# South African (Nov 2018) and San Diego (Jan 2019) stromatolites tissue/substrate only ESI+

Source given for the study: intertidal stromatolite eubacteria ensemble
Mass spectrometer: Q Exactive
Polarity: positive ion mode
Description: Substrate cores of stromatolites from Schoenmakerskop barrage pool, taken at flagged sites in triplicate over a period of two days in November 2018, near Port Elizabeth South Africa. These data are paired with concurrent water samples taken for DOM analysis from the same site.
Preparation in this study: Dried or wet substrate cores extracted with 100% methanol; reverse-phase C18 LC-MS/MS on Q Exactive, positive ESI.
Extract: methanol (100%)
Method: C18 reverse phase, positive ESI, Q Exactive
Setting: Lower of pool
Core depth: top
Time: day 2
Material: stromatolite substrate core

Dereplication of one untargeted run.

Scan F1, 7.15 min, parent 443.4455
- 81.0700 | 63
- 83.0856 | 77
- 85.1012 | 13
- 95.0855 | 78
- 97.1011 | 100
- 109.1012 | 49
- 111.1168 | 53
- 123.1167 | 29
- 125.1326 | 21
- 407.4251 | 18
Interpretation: C28H59O3+; most likely C28H58O3 as [M+H]+. No structure assigned. Likely class: Fatty Acyls.
Ranked candidates for C28H58O3 [M+H]+: octacosane-1,10,28-triol, OCCCCCCCCCCCCCCCCCCC(O)CCCCCCCCCO 0.17; octacosane-1,3,27-triol, CC(O)CCCCCCCCCCCCCCCCCCCCCCCC(O)CCO 0.06; something else 0.77
Fragment ions: 407.4251: C28H55O+ (2 H2O lost); 125.1326: C9H17+; 123.1167: C9H15+; 111.1168: C8H15+; 109.1012: C8H13+; 97.1011: C7H13+; 95.0855: C7H11+; 85.1012: C6H13+; 83.0856: C6H11+; 81.0700: C6H9+

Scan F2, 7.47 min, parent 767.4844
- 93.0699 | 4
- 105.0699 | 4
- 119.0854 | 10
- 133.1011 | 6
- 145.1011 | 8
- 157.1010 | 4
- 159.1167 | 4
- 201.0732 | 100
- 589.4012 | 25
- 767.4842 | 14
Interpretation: C47H68NaO7+; most likely C47H68O7 as [M+Na]+. No structure assigned. Likely class: Prenol lipids.
Fragment ions: 767.4842: C47H68NaO7+ precursor; 589.4012: C40H54NaO2+ (C7H14O5 lost); 201.0732: C7H14NaO5+; 159.1167: C12H15+; 157.1010: C12H13+; 145.1011: C11H13+; 133.1011: C10H13+; 119.0854: C9H11+; 105.0699: C8H9+; 93.0699: C7H9+

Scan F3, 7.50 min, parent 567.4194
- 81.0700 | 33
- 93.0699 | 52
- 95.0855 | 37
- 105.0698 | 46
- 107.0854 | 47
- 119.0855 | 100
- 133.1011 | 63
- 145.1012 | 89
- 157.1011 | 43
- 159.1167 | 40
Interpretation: Ion formula C40H55O2+; adduct and structure open. Likely class: Prenol lipids.
Fragment ions: 159.1167: C12H15+; 157.1011: C12H13+; 145.1012: C11H13+; 133.1011: C10H13+; 119.0855: C9H11+; 107.0854: C8H11+; 105.0698: C8H9+; 95.0855: C7H11+; 93.0699: C7H9+; 81.0700: C6H9+

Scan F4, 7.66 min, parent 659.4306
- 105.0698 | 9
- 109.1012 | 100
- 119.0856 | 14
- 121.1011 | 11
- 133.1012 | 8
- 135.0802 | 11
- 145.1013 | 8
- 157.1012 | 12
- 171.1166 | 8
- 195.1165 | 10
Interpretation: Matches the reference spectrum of Fucoxanthin. Formula C42H58O6, ion [M+H]+, structure C(C)(C=CC=C(C)C(=O)CC12OC1(C)CC(O)CC2(C)C)=CC=CC=C(C)C=CC=C(C)C=C=C1C(C)(C)CC(OC(C)=O)CC1(C)O. Class: Lipids and lipid-like molecules > Prenol lipids.
Fragment ions: 195.1165: C15H15+; 171.1166: C13H15+; 157.1012: C12H13+; 145.1013: C11H13+; 135.0802: C9H11O+; 133.1012: C10H13+; 121.1011: C9H13+; 119.0856: C9H11+; 109.1012: C8H13+; 105.0698: C8H9+

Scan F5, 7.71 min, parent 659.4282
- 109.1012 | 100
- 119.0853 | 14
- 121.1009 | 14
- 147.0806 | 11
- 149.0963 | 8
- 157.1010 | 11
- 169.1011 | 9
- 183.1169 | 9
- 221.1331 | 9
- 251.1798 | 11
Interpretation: Formula C42H58O6, ion [M+H]+. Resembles Fucoxanthin (C1C(O)CC(C)(C)C2(CC(=O)C(C)=CC=CC(C)=CC=CC=C(C)C=CC=C(C)C=C=C3C(C)(C)CC(OC(C)=O)CC3(C)O)OC12C) but not peak for peak; possibly an isomer. Class: Lipids and lipid-like molecules / Prenol lipids.
Fragment ions: 251.1798: C19H23+; 221.1331: C17H17+; 183.1169: C14H15+; 169.1011: C13H13+; 157.1010: C12H13+; 149.0963: C10H13O+; 147.0806: C10H11O+; 121.1009: C9H13+; 119.0853: C9H11+; 109.1012: C8H13+

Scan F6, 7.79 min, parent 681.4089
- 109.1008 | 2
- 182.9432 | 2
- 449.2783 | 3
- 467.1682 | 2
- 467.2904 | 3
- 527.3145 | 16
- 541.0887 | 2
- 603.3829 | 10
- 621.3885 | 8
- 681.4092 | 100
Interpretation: C42H58NaO6+; most likely C42H58O6 as [M+Na]+. No structure assigned. Likely class: Prenol lipids.
Ranked candidates for C42H58O6 [M+Na]+: Fucoxanthin, CC(=O)OC1CC(C)(C)C(=C=CC(C)=CC=CC(C)=CC=CC=C(C)C=CC=C(C)C(=O)CC23OC2(C)CC(O)CC3(C)C)C(C)(O)C1 0.30; something else 0.70
Fragment ions: 681.4092: C42H58NaO6+ precursor; 621.3885: C40H54NaO4+ (C2H4O2 lost); 467.2904: C31H40NaO2+; 109.1008: C8H13+

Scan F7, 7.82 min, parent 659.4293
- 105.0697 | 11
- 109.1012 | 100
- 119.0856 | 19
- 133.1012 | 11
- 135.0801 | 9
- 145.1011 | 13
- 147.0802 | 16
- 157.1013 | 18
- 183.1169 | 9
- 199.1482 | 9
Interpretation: C42H58O6, seen as [M+H]+. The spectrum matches Fucoxanthin, CC(=O)OC1CC(C)(C)C(=C=CC(C)=CC=CC(C)=CC=CC=C(C)C=CC=C(C)C(=O)CC23OC2(C)CC(O)CC3(C)C)C(C)(O)C1 (MSI level 2).
Fragment ions: 199.1482: C15H19+; 183.1169: C14H15+; 157.1013: C12H13+; 147.0802: C10H11O+; 145.1011: C11H13+; 135.0801: C9H11O+; 133.1012: C10H13+; 119.0856: C9H11+; 109.1012: C8H13+; 105.0697: C8H9+

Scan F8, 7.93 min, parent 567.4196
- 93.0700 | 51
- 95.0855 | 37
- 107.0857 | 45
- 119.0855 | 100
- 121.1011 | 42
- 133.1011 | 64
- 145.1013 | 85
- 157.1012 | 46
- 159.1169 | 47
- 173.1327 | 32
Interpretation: Ion formula C40H55O2+; adduct and structure open. Likely class: Prenol lipids.
Fragment ions: 173.1327: C13H17+; 159.1169: C12H15+; 157.1012: C12H13+; 145.1013: C11H13+; 133.1011: C10H13+; 121.1011: C9H13+; 119.0855: C9H11+; 107.0857: C8H11+; 95.0855: C7H11+; 93.0700: C7H9+

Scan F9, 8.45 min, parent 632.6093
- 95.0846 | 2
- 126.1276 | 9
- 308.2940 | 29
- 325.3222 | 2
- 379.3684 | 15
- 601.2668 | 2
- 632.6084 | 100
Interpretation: Ion formula C40H78N3O2+; adduct and structure open.
Fragment ions: 632.6084: C40H78N3O2+ precursor; 379.3684: C24H47N2O+; 325.3222: C20H41N2O+; 308.2940: C20H38NO+; 126.1276: C8H16N+; 95.0846: C7H11+

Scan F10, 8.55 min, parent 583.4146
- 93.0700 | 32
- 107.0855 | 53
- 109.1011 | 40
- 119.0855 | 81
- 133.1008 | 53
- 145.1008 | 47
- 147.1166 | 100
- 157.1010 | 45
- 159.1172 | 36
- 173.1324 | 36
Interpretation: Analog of Astaxanthin (CC(C=CC=C(C)C=CC1C(C)C(=O)C(=O)CC1(C)C)=CC=CC=C(C)C=CC=C(C)C=CC1C(C)C(=O)C(=O)CC1(C)C); mass difference -13.9793, +H2 -O. Likely C40H54O3, observed as [M+H]+. Most simply a carbonyl reduced to CH2, position undetermined. Treat the relationship as a lead only.
Fragment ions: 173.1324: C13H17+; 159.1172: C12H15+; 157.1010: C12H13+; 147.1166: C11H15+; 145.1008: C11H13+; 133.1008: C10H13+; 119.0855: C9H11+; 109.1011: C8H13+; 107.0855: C8H11+; 93.0700: C7H9+

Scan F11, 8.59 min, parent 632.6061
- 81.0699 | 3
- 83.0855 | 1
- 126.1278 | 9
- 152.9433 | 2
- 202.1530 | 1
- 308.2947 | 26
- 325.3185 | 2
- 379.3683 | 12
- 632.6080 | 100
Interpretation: Ion formula C40H78N3O2+; adduct and structure open.
Fragment ions: 632.6080: C40H78N3O2+ precursor; 379.3683: C24H47N2O+; 308.2947: C20H38NO+; 126.1278: C8H16N+; 83.0855: C6H11+; 81.0699: C6H9+

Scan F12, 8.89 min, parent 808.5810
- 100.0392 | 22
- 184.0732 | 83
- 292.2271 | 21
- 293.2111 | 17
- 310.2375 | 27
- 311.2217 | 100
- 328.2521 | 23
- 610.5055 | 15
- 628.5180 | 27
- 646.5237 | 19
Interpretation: Fragments are those of a phosphatidylcholine. Mass fits PC 38:5, C46H82NO8P, as [M+H]+.
Fragment ions: 311.2217: C18H31O4+; 310.2375: C18H32NO3+; 293.2111: C18H29O3+; 292.2271: C18H30NO2+; 184.0732: C5H15NO4P+; 100.0392: C4H6NO2+

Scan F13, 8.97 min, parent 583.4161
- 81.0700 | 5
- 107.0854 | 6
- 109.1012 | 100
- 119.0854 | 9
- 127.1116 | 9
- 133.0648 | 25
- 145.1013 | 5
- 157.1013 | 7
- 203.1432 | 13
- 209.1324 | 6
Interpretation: Ion formula C40H55O3+; adduct and structure open. Likely class: Prenol lipids.
Fragment ions: 209.1324: C16H17+; 203.1432: C14H19O+; 157.1013: C12H13+; 145.1013: C11H13+; 133.0648: C9H9O+; 127.1116: C8H15O+; 119.0854: C9H11+; 109.1012: C8H13+; 107.0854: C8H11+; 81.0700: C6H9+

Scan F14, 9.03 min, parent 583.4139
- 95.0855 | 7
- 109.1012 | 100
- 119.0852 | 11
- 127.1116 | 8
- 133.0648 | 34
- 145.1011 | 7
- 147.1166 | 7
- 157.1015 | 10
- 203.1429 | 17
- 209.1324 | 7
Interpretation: Ion formula C40H55O3+; adduct and structure open. Likely class: Prenol lipids.
Fragment ions: 209.1324: C16H17+; 203.1429: C14H19O+; 157.1015: C12H13+; 147.1166: C11H15+; 145.1011: C11H13+; 133.0648: C9H9O+; 127.1116: C8H15O+; 119.0852: C9H11+; 109.1012: C8H13+; 95.0855: C7H11+

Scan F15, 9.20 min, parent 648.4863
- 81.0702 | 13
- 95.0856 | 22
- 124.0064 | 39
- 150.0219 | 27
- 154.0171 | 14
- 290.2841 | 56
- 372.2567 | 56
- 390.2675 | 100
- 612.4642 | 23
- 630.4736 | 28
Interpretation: C35H70NO7S+; most likely C35H69NO7S as [M+H]+. No structure assigned.
Fragment ions: 630.4736: C35H68NO6S+ (H2O lost); 612.4642: C35H66NO5S+ (2 H2O lost); 390.2675: C20H40NO4S+; 372.2567: C20H38NO3S+; 290.2841: C20H36N+; 154.0171: C3H8NO4S+; 150.0219: C4H8NO3S+; 124.0064: C2H6NO3S+; 95.0856: C7H11+; 81.0702: C6H9+

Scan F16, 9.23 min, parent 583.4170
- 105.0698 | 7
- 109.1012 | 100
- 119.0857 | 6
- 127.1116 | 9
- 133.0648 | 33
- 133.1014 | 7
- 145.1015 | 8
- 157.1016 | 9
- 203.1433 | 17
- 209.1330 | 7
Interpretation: Ion formula C40H55O3+; adduct and structure open. Likely class: Prenol lipids.
Fragment ions: 209.1330: C16H17+; 203.1433: C14H19O+; 157.1016: C12H13+; 145.1015: C11H13+; 133.1014: C10H13+; 133.0648: C9H9O+; 127.1116: C8H15O+; 119.0857: C9H11+; 109.1012: C8H13+; 105.0698: C8H9+

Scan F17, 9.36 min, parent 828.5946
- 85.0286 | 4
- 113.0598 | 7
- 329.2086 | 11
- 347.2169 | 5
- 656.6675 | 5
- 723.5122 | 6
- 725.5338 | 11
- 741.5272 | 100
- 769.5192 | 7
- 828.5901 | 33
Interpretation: No annotation.

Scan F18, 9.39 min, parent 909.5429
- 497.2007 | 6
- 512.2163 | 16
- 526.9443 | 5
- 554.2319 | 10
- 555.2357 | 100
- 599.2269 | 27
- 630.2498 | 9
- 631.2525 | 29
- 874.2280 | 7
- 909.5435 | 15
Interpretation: Unassigned.

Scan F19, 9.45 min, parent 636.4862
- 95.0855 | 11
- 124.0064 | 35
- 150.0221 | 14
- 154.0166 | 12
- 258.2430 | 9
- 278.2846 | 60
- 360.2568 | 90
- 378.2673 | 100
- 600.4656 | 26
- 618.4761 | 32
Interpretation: C34H70NO7S+; most likely C34H69NO7S as [M+H]+. No structure assigned.
Fragment ions: 618.4761: C34H68NO6S+ (H2O lost); 600.4656: C34H66NO5S+ (2 H2O lost); 378.2673: C19H40NO4S+; 360.2568: C19H38NO3S+; 278.2846: C19H36N+; 258.2430: C15H32NO2+; 154.0166: C3H8NO4S+; 150.0221: C4H8NO3S+; 124.0064: C2H6NO3S+; 95.0855: C7H11+

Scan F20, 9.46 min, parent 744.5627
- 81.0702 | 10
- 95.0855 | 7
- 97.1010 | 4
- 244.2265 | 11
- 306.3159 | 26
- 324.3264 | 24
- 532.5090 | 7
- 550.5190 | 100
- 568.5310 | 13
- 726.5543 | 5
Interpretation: C41H78NO10+; most likely C41H77NO10 as [M+H]+. No structure assigned. Likely class: Sphingolipids.
Ranked candidates for C41H77NO10 [M+H]+: CCCCCCCCCCCCC(O)C(=O)NC(COC1OC(C(=O)O)C(O)C(O)C1O)C(O)CCCCCCCCCC1CC1CCCCCC 0.50; something else 0.50
Fragment ions: 568.5310: C35H70NO4+ (C6H8O6 lost); 550.5190: C35H68NO3+ (C6H10O7 lost); 532.5090: C35H66NO2+; 324.3264: C21H42NO+; 306.3159: C21H40N+; 244.2265: C14H30NO2+; 97.1010: C7H13+; 95.0855: C7H11+; 81.0702: C6H9+

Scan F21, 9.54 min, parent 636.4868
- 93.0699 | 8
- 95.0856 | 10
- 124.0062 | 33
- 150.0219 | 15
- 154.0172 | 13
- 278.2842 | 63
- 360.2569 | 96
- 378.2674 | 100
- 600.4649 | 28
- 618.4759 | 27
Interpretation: C34H70NO7S+; most likely C34H69NO7S as [M+H]+. No structure assigned.
Fragment ions: 618.4759: C34H68NO6S+ (H2O lost); 600.4649: C34H66NO5S+ (2 H2O lost); 378.2674: C19H40NO4S+; 360.2569: C19H38NO3S+; 278.2842: C19H36N+; 154.0172: C3H8NO4S+; 150.0219: C4H8NO3S+; 124.0062: C2H6NO3S+; 95.0856: C7H11+; 93.0699: C7H9+

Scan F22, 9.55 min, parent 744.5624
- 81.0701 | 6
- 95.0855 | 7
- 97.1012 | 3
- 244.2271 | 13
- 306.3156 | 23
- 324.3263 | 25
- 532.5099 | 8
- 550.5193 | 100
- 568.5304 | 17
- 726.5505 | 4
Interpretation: C41H78NO10+; most likely C41H77NO10 as [M+H]+. No structure assigned. Likely class: Sphingolipids.
Ranked candidates for C41H77NO10 [M+H]+: CCCCCCCCCCCCC(O)C(=O)NC(COC1OC(C(=O)O)C(O)C(O)C1O)C(O)CCCCCCCCCC1CC1CCCCCC 0.50; something else 0.50
Fragment ions: 568.5304: C35H70NO4+ (C6H8O6 lost); 550.5193: C35H68NO3+ (C6H10O7 lost); 532.5099: C35H66NO2+; 324.3263: C21H42NO+; 306.3156: C21H40N+; 244.2271: C14H30NO2+; 95.0855: C7H11+; 81.0701: C6H9+

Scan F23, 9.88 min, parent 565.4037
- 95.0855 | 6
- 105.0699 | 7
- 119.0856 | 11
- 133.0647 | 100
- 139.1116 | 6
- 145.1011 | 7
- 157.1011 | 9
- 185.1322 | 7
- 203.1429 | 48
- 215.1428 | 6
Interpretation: [M+H]+, C40H52O2, C(=CC(C)=CC=CC=C(C)C=CC=C(C)C=CC1=C(C)C(=O)CCC1(C)C)C=C(C)C=CC1=C(C)C(=O)CCC1(C)C, Canthaxanthin (Euglenanone) [level 2]. Compound class: Lipids and lipid-like molecules > Prenol lipids.
Fragment ions: 215.1428: C15H19O+; 203.1429: C14H19O+; 185.1322: C14H17+; 157.1011: C12H13+; 145.1011: C11H13+; 139.1116: C9H15O+; 133.0647: C9H9O+; 119.0856: C9H11+; 105.0699: C8H9+; 95.0855: C7H11+

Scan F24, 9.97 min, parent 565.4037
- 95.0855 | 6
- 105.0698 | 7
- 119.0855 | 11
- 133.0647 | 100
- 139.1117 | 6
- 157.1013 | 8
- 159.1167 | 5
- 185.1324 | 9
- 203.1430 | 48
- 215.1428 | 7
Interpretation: Putatively Canthaxanthin (Euglenanone) (C40H52O2, [M+H]+): CC(C=CC=C(C)C=CC1=C(C)C(=O)CCC1(C)C)=CC=CC=C(C)C=CC=C(C)C=CC1=C(C)C(=O)CCC1(C)C.
Fragment ions: 215.1428: C15H19O+; 203.1430: C14H19O+; 185.1324: C14H17+; 159.1167: C12H15+; 157.1013: C12H13+; 139.1117: C9H15O+; 133.0647: C9H9O+; 119.0855: C9H11+; 105.0698: C8H9+; 95.0855: C7H11+

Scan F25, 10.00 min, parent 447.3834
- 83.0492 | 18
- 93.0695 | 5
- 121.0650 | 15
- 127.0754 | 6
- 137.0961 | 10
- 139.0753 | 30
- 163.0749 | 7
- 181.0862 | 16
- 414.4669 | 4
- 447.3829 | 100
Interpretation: Ion formula C29H51O3+; adduct and structure open.
Fragment ions: 447.3829: C29H51O3+ precursor; 181.0862: C10H13O3+; 163.0749: C10H11O2+; 139.0753: C8H11O2+; 137.0961: C9H13O+; 127.0754: C7H11O2+; 121.0650: C8H9O+; 93.0695: C7H9+; 83.0492: C5H7O+

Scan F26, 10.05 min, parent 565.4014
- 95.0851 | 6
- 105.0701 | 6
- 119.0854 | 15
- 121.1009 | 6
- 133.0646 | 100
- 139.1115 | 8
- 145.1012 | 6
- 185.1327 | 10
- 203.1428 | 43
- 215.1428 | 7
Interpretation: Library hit: Canthaxanthin (Euglenanone); C40H52O2; [M+H]+; CC(C=CC=C(C)C=CC1=C(C)C(=O)CCC1(C)C)=CC=CC=C(C)C=CC=C(C)C=CC1=C(C)C(=O)CCC1(C)C.
Fragment ions: 215.1428: C15H19O+; 203.1428: C14H19O+ from *C=C(C)C=CC1=C(C)C(=O)CCC1(C)C; 185.1327: C14H17+; 145.1012: C11H13+; 139.1115: C9H15O+ from *C1=C(C)C(=O)CCC1(C)C; 133.0646: C9H9O+; 121.1009: C9H13+; 119.0854: C9H11+; 105.0701: C8H9+; 95.0851: C7H11+

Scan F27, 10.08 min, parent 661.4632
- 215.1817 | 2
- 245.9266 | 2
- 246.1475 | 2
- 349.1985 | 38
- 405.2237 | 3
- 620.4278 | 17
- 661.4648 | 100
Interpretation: C37H66NaO8+; most likely C37H66O8 as [M+Na]+. No structure assigned. This ion alone may not settle the call.
Fragment ions: 661.4648: C37H66NaO8+ precursor; 620.4278: C34H61NaO8+•; 405.2237: C21H34NaO6+; 349.1985: C18H30NaO5+

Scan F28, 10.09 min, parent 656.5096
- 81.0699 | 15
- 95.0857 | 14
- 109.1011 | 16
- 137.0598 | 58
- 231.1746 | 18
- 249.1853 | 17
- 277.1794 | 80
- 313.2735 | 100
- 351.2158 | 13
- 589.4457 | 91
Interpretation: C37H70NO8+; most likely C37H66O8 as [M+NH4]+. No structure assigned.
Fragment ions: 589.4457: C36H61O6+ (CH9NO2 lost); 351.2158: C20H31O5+; 313.2735: C19H37O3+; 277.1794: C17H25O3+; 249.1853: C16H25O2+; 231.1746: C16H23O+; 137.0598: C8H9O2+; 109.1011: C8H13+; 95.0857: C7H11+; 81.0699: C6H9+

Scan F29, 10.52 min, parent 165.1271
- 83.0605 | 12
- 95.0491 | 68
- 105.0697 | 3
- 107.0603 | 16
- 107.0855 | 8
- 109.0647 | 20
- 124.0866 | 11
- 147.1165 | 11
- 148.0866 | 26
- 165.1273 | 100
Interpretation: Ion formula C11H17O+; adduct and structure open.
Fragment ions: 165.1273: C11H17O+ precursor; 147.1165: C11H15+ (H2O lost); 109.0647: C7H9O+ (C4H8 lost); 107.0855: C8H11+ (C3H6O lost); 105.0697: C8H9+ (C3H8O lost); 95.0491: C6H7O+ (C5H10 lost)

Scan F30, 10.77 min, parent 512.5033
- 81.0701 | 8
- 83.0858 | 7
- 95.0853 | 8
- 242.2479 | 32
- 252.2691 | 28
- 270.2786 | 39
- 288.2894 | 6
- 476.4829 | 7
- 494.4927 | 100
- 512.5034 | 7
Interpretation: C32H66NO3+; most likely C32H65NO3 as [M+H]+. No structure assigned. Likely class: Sphingolipids.
Fragment ions: 512.5034: C32H66NO3+ precursor; 494.4927: C32H64NO2+ (H2O lost); 476.4829: C32H62NO+ (2 H2O lost); 288.2894: C17H38NO2+; 270.2786: C17H36NO+; 252.2691: C17H34N+; 242.2479: C15H32NO+; 95.0853: C7H11+; 83.0858: C6H11+; 81.0701: C6H9+

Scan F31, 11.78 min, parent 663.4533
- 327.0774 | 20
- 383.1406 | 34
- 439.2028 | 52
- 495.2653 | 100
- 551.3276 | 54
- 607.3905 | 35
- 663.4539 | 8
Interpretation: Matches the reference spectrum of Tris(2,4-di-tert-butylphenyl)phosphate. Formula C42H63O4P, ion [M+H]+, structure c1cc(OP(=O)(Oc2ccc(C(C)(C)C)cc2C(C)(C)C)Oc2ccc(C(C)(C)C)cc2C(C)(C)C)c(C(C)(C)C)cc1C(C)(C)C.
Fragment ions: 663.4539: C42H64O4P+ precursor; 607.3905: C38H56O4P+ (C4H8 lost); 551.3276: C34H48O4P+ (C8H16 lost); 495.2653: C30H40O4P+ (C12H24 lost); 439.2028: C26H32O4P+; 383.1406: C22H24O4P+
